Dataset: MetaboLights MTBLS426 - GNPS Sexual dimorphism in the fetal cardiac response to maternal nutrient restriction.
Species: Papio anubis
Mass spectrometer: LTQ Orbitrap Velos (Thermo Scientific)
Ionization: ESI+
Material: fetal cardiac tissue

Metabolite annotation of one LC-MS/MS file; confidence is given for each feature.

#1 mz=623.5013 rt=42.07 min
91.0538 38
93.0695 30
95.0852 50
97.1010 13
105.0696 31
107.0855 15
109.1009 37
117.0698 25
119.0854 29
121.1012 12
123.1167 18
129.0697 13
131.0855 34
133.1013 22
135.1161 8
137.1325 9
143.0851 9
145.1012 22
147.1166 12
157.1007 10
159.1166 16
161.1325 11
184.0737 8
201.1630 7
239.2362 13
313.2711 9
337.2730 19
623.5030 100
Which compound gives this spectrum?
Likely formula C41H68O5 ([M+H-H2O]+, ion C41H67O4+). Likely class: Glycerolipids.
Fragment ions: 91.0538 C7H7+ | 93.0695 C7H9+ | 95.0852 C7H11+ | 97.1010 C7H13+ | 105.0696 C8H9+ | 107.0855 C8H11+ | 109.1009 C8H13+ | 117.0698 C9H9+ | 119.0854 C9H11+ | 121.1012 C9H13+ | 123.1167 C9H15+ | 129.0697 C10H9+ | 131.0855 C10H11+ | 133.1013 C10H13+ | 135.1161 C10H15+ | 137.1325 C10H17+ | 143.0851 C11H11+ | 145.1012 C11H13+ | 147.1166 C11H15+ | 157.1007 C12H13+ | 159.1166 C12H15+ | 161.1325 C12H17+ | 184.0737 C9H12O4+• | 201.1630 C15H21+ | 239.2362 C16H31O+ | 337.2730 C21H37O3+ | 623.5030 precursor

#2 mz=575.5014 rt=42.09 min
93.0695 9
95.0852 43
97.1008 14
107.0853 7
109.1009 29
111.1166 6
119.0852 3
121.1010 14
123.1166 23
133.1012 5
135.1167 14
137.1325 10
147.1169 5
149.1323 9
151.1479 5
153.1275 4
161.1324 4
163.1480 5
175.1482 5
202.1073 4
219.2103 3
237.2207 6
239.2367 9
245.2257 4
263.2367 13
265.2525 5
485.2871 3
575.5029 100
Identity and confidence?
Likely formula C37H68O5 ([M+H-H2O]+, ion C37H67O4+). Likely class: Glycerolipids.
Fragment ions: 93.0695 C7H9+ | 95.0852 C7H11+ | 97.1008 C7H13+ | 107.0853 C8H11+ | 109.1009 C8H13+ | 111.1166 C8H15+ | 119.0852 C9H11+ | 121.1010 C9H13+ | 123.1166 C9H15+ | 133.1012 C10H13+ | 135.1167 C10H15+ | 137.1325 C10H17+ | 147.1169 C11H15+ | 149.1323 C11H17+ | 151.1479 C11H19+ | 153.1275 C10H17O+ | 161.1324 C12H17+ | 163.1480 C12H19+ | 175.1482 C13H19+ | 219.2103 C16H27+ | 237.2207 C16H29O+ | 239.2367 C16H31O+ | 245.2257 C18H29+ | 263.2367 C18H31O+ | 265.2525 C18H33O+ | 575.5029 precursor

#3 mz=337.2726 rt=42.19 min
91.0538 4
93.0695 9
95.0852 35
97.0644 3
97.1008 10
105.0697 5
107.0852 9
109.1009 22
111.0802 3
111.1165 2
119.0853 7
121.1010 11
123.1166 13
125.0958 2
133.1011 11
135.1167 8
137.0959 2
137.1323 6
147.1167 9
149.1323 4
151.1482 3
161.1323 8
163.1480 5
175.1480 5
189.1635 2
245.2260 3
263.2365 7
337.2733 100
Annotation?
Ion formula C21H37O3+; adduct and structure open.
Fragment ions: 91.0538 C7H7+ | 93.0695 C7H9+ | 95.0852 C7H11+ | 97.0644 C6H9O+ | 97.1008 C7H13+ | 105.0697 C8H9+ | 107.0852 C8H11+ | 109.1009 C8H13+ | 111.0802 C7H11O+ | 111.1165 C8H15+ | 119.0853 C9H11+ | 121.1010 C9H13+ | 123.1166 C9H15+ | 125.0958 C8H13O+ | 133.1011 C10H13+ | 135.1167 C10H15+ | 137.0959 C9H13O+ | 137.1323 C10H17+ | 147.1167 C11H15+ loss of C10H22O3 | 149.1323 C11H17+ loss of C10H20O3 | 151.1482 C11H19+ loss of C10H18O3 | 161.1323 C12H17+ loss of C9H20O3 | 163.1480 C12H19+ loss of C9H18O3 | 175.1480 C13H19+ loss of C8H18O3 | 189.1635 C14H21+ loss of C7H16O3 | 245.2260 C18H29+ loss of C3H8O3 | 263.2365 C18H31O+ loss of C3H6O2 | 337.2733 precursor

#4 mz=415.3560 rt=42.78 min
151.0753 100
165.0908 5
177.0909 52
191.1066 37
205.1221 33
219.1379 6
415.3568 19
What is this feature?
Ion formula C28H47O2+; adduct and structure open.
Fragment ions: 151.0753 C9H11O2+ | 165.0908 C10H13O2+ | 177.0909 C11H13O2+ | 191.1066 C12H15O2+ | 205.1221 C13H17O2+ | 219.1379 C14H19O2+ loss of C14H28 | 415.3568 precursor

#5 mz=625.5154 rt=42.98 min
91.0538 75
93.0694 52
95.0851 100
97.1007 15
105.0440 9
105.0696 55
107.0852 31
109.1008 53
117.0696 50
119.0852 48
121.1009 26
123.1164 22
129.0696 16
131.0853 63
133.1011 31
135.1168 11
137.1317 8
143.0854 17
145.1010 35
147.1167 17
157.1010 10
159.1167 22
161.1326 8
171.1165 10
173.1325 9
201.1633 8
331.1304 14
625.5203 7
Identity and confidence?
Likely formula C41H70O5 ([M+H-H2O]+, ion C41H69O4+). Likely class: Glycerolipids.
Fragment ions: 91.0538 C7H7+ | 93.0694 C7H9+ | 95.0851 C7H11+ | 97.1007 C7H13+ | 105.0696 C8H9+ | 107.0852 C8H11+ | 109.1008 C8H13+ | 117.0696 C9H9+ | 119.0852 C9H11+ | 121.1009 C9H13+ | 123.1164 C9H15+ | 129.0696 C10H9+ | 131.0853 C10H11+ | 133.1011 C10H13+ | 135.1168 C10H15+ | 137.1317 C10H17+ | 143.0854 C11H11+ | 145.1010 C11H13+ | 147.1167 C11H15+ | 157.1010 C12H13+ | 159.1167 C12H15+ | 161.1326 C12H17+ | 171.1165 C13H15+ | 173.1325 C13H17+ | 201.1633 C15H21+ | 625.5203 precursor

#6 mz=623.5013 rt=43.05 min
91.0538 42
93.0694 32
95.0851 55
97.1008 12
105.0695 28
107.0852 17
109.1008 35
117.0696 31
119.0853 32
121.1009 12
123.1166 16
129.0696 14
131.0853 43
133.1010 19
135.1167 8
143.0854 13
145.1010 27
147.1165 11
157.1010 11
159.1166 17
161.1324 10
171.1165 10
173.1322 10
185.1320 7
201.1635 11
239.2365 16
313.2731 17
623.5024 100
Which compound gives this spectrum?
Likely formula C41H68O5 ([M+H-H2O]+, ion C41H67O4+). Likely class: Glycerolipids.
Fragment ions: 91.0538 C7H7+ | 93.0694 C7H9+ | 95.0851 C7H11+ | 97.1008 C7H13+ | 105.0695 C8H9+ | 107.0852 C8H11+ | 109.1008 C8H13+ | 117.0696 C9H9+ | 119.0853 C9H11+ | 121.1009 C9H13+ | 123.1166 C9H15+ | 129.0696 C10H9+ | 131.0853 C10H11+ | 133.1010 C10H13+ | 135.1167 C10H15+ | 143.0854 C11H11+ | 145.1010 C11H13+ | 147.1165 C11H15+ | 157.1010 C12H13+ | 159.1166 C12H15+ | 161.1324 C12H17+ | 171.1165 C13H15+ | 173.1322 C13H17+ | 185.1320 C14H17+ | 201.1635 C15H21+ | 239.2365 C16H31O+ | 313.2731 C19H37O3+ | 623.5024 precursor

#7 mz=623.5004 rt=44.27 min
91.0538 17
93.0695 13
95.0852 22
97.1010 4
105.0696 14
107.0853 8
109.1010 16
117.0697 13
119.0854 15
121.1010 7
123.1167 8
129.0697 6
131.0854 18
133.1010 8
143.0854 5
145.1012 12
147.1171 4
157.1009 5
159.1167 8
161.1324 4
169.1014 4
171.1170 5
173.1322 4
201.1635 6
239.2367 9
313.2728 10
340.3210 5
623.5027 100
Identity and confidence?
Likely formula C41H68O5 ([M+H-H2O]+, ion C41H67O4+). Likely class: Glycerolipids.
Fragment ions: 91.0538 C7H7+ | 93.0695 C7H9+ | 95.0852 C7H11+ | 97.1010 C7H13+ | 105.0696 C8H9+ | 107.0853 C8H11+ | 109.1010 C8H13+ | 117.0697 C9H9+ | 119.0854 C9H11+ | 121.1010 C9H13+ | 123.1167 C9H15+ | 129.0697 C10H9+ | 131.0854 C10H11+ | 133.1010 C10H13+ | 143.0854 C11H11+ | 145.1012 C11H13+ | 147.1171 C11H15+ | 157.1009 C12H13+ | 159.1167 C12H15+ | 161.1324 C12H17+ | 169.1014 C13H13+ | 171.1170 C13H15+ | 173.1322 C13H17+ | 201.1635 C15H21+ | 239.2367 C16H31O+ | 313.2728 C19H37O3+ | 623.5027 precursor

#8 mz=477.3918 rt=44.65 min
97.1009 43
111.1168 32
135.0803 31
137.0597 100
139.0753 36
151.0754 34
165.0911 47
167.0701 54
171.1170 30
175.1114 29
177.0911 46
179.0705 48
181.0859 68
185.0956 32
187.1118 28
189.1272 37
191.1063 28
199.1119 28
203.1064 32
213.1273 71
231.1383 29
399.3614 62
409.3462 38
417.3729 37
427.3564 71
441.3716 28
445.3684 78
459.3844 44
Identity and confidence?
Likely formula C30H52O4 ([M+H]+, ion C30H53O4+).
Fragment ions: 97.1009 C7H13+ | 111.1168 C8H15+ | 135.0803 C9H11O+ | 137.0597 C8H9O2+ | 139.0753 C8H11O2+ | 151.0754 C9H11O2+ | 165.0911 C10H13O2+ | 167.0701 C9H11O3+ | 171.1170 C13H15+ | 175.1114 C12H15O+ | 177.0911 C11H13O2+ | 179.0705 C10H11O3+ | 181.0859 C10H13O3+ | 185.0956 C13H13O+ | 187.1118 C13H15O+ | 189.1272 C13H17O+ | 191.1063 C12H15O2+ | 199.1119 C14H15O+ | 203.1064 C13H15O2+ | 213.1273 C15H17O+ | 231.1383 C15H19O2+ | 399.3614 C28H47O+ loss of C2H6O3 | 409.3462 C29H45O+ loss of CH8O3 | 417.3729 C28H49O2+ loss of C2H4O2 | 427.3564 C29H47O2+ loss of CH6O2 | 441.3716 C30H49O2+ loss of 2 H2O | 445.3684 C29H49O3+ loss of CH4O | 459.3844 C30H51O3+ loss of H2O
Structure candidates for C30H52O4 [M+H]+, most likely first: COC12OC(C)(CCCC(C)CCCC(C)CCCC(C)C)CCC1=C(C)C(=O)C1(C)OC12C (in silico), p=8% | CC(=O)C1(O)C(C)=C(C)C(=O)C12CCC(C)(CCCC(C)CCCCC(C)CCCC(C)C)O2 (in silico), p=3% | not listed, p=89%

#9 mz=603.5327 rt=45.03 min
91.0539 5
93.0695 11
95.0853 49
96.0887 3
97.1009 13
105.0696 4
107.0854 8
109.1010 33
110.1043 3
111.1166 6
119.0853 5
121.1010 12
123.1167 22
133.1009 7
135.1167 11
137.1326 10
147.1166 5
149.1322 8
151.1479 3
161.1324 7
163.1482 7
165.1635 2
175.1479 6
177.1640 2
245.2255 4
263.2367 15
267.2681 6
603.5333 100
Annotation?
Likely formula C39H72O5 ([M+H-H2O]+, ion C39H71O4+). Likely class: Glycerolipids.
Fragment ions: 91.0539 C7H7+ | 93.0695 C7H9+ | 95.0853 C7H11+ | 97.1009 C7H13+ | 105.0696 C8H9+ | 107.0854 C8H11+ | 109.1010 C8H13+ | 111.1166 C8H15+ | 119.0853 C9H11+ | 121.1010 C9H13+ | 123.1167 C9H15+ | 133.1009 C10H13+ | 135.1167 C10H15+ | 137.1326 C10H17+ | 147.1166 C11H15+ | 149.1322 C11H17+ | 151.1479 C11H19+ | 161.1324 C12H17+ | 163.1482 C12H19+ | 165.1635 C12H21+ | 175.1479 C13H19+ | 177.1640 C13H21+ | 245.2255 C18H29+ | 263.2367 C18H31O+ | 267.2681 C18H35O+ | 603.5333 precursor

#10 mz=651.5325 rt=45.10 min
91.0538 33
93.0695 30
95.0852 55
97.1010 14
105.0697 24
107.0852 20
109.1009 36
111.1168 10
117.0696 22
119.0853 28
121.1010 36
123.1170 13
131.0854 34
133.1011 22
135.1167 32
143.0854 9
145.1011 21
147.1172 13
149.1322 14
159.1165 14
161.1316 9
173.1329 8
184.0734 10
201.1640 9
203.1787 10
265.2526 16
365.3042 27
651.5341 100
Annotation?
Likely formula C43H72O5 ([M+H-H2O]+, ion C43H71O4+). Likely class: Glycerolipids.
Fragment ions: 91.0538 C7H7+ | 93.0695 C7H9+ | 95.0852 C7H11+ | 97.1010 C7H13+ | 105.0697 C8H9+ | 107.0852 C8H11+ | 109.1009 C8H13+ | 111.1168 C8H15+ | 117.0696 C9H9+ | 119.0853 C9H11+ | 121.1010 C9H13+ | 123.1170 C9H15+ | 131.0854 C10H11+ | 133.1011 C10H13+ | 135.1167 C10H15+ | 143.0854 C11H11+ | 145.1011 C11H13+ | 147.1172 C11H15+ | 149.1322 C11H17+ | 159.1165 C12H15+ | 161.1316 C12H17+ | 173.1329 C13H17+ | 184.0734 C9H12O4+• | 201.1640 C15H21+ | 203.1787 C15H23+ | 265.2526 C18H33O+ | 365.3042 C23H41O3+ | 651.5341 precursor

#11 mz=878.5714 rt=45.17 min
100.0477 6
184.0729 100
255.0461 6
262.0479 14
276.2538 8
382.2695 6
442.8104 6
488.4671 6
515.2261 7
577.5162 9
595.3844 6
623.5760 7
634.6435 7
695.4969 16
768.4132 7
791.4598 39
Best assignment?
Fragments are those of a phosphatidylcholine. Mass fits PC 44:12, C52H80NO8P, as [M+H]+.
Fragment ions: 184.0729 C5H15NO4P+ | 262.0479 C9H13NO6P+ | 276.2538 C15H34NO3+ | 382.2695 C18H41NO5P+ | 488.4671 C29H62NO4+ | 577.5162 C37H69O4+ | 623.5760 C43H75O2+ | 791.4598 C47H68O8P+ loss of C5H13N

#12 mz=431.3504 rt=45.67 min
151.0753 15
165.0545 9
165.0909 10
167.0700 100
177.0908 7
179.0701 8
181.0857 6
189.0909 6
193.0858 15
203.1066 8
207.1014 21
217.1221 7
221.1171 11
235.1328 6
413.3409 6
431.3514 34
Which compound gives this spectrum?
Ion formula C28H47O3+; adduct and structure open.
Fragment ions: 151.0753 C9H11O2+ | 165.0545 C9H9O3+ | 165.0909 C10H13O2+ | 167.0700 C9H11O3+ | 177.0908 C11H13O2+ | 179.0701 C10H11O3+ | 181.0857 C10H13O3+ | 189.0909 C12H13O2+ | 193.0858 C11H13O3+ | 203.1066 C13H15O2+ | 207.1014 C12H15O3+ | 217.1221 C14H17O2+ | 221.1171 C13H17O3+ | 235.1328 C14H19O3+ loss of C14H28 | 413.3409 C28H45O2+ loss of H2O | 431.3514 precursor
